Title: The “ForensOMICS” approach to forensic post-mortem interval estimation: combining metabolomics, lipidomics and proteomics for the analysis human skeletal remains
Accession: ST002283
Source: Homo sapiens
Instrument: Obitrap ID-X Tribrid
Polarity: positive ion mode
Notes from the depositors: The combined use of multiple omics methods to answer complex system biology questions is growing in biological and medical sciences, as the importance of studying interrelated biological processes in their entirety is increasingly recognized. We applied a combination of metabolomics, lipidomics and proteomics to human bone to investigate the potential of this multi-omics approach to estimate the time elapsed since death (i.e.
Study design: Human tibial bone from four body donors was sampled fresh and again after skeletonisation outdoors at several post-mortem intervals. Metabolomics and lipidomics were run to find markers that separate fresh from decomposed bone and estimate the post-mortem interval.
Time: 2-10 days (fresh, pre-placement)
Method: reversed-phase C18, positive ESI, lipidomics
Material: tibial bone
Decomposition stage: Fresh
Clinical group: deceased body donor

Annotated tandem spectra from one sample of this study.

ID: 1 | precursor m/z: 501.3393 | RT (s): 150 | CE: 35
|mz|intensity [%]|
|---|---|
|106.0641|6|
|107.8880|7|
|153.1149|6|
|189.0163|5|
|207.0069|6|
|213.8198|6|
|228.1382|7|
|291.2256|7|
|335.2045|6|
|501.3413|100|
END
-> Unknown.

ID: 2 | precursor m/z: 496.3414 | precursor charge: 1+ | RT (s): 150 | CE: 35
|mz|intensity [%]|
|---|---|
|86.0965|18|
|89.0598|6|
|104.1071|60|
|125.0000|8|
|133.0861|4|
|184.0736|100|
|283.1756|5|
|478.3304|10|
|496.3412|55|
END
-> LPC 16:0, C24H50NO7P, [M+H]+; lysophosphatidylcholine by its class-specific fragments.
Peak formulas, by exact mass: 496.3412 precursor | 478.3304 C24H49NO6P+ (loss of H2O) | 184.0736 C5H15NO4P+ | 125.0000 C2H6O4P+ | 104.1071 C5H14NO+ | 86.0965 C5H12N+

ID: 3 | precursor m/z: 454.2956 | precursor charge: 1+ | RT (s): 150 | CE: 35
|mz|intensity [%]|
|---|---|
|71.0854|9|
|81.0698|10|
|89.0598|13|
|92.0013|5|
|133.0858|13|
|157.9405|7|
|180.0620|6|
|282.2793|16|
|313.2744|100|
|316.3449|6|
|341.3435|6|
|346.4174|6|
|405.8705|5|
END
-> LPE 16:0, C21H44NO7P, [M+H]+; lysophosphatidylethanolamine by its class-specific fragments.
Peak formulas, by exact mass: 313.2744 C19H37O3+ (loss of C2H8NO4P) | 282.2793 C18H36NO+ (loss of C3H9O6P) | 89.0598 C4H9O2+ | 81.0698 C6H9+ | 71.0854 C5H11+

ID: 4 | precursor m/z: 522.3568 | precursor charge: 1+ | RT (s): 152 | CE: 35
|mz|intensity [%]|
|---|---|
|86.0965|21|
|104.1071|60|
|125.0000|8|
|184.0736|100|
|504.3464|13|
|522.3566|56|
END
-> lysophosphatidylcholine; LPC 18:1; C26H52NO7P; [M+H]+.
Peak formulas, by exact mass: 522.3566 precursor | 504.3464 C26H51NO6P+ (loss of H2O) | 184.0736 C5H15NO4P+ | 125.0000 C2H6O4P+ | 104.1071 C5H14NO+ | 86.0965 C5H12N+

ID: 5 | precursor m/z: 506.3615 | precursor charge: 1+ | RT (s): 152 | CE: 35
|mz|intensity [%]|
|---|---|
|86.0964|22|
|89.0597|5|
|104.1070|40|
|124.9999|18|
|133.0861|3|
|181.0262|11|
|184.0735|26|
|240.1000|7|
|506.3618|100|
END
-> [M+H]+ of LPC O-18:2, C26H52NO6P. Confidence 0.93.
Peak formulas, by exact mass: 506.3618 precursor | 240.1000 C8H19NO5P+ | 184.0735 C5H15NO4P+ | 181.0262 C5H10O5P+ | 124.9999 C2H6O4P+ | 104.1070 C5H14NO+ | 86.0964 C5H12N+

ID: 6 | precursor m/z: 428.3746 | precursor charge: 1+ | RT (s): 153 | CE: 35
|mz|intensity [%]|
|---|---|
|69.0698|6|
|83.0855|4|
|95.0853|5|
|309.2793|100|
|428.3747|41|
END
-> Composition C25H50NO4+; not identified further. Confidence 1.00.
Peak formulas, by exact mass: 428.3747 precursor | 309.2793 C20H37O2+ (loss of C5H13NO2) | 95.0853 C7H11+ | 83.0855 C6H11+ | 69.0698 C5H9+

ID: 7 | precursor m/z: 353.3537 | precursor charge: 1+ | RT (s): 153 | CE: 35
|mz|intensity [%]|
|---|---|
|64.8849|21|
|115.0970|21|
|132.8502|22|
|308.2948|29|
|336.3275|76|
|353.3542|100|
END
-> Composition C22H45N2O+; not identified further. Confidence 0.96.
Peak formulas, by exact mass: 353.3542 precursor | 336.3275 C22H42NO+ (loss of NH3) | 308.2948 C20H38NO+ (loss of C2H7N)

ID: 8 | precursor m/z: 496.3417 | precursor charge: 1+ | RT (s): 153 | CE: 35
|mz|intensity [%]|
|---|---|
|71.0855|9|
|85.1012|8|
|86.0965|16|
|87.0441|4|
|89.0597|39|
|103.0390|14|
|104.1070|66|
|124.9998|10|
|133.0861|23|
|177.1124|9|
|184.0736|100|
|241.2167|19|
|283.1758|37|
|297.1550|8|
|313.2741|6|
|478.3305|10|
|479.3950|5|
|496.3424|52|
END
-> [M+H]+ of C24H50NO7P. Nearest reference: LPC 16:0; the fit is partial. Compound class: lysophosphatidylcholine.
Peak formulas, by exact mass: 496.3424 precursor | 313.2741 C19H37O3+ (loss of C5H14NO4P) | 184.0736 C5H15NO4P+ | 124.9998 C2H6O4P+ | 104.1070 C5H14NO+ | 86.0965 C5H12N+ | 71.0855 C5H11+
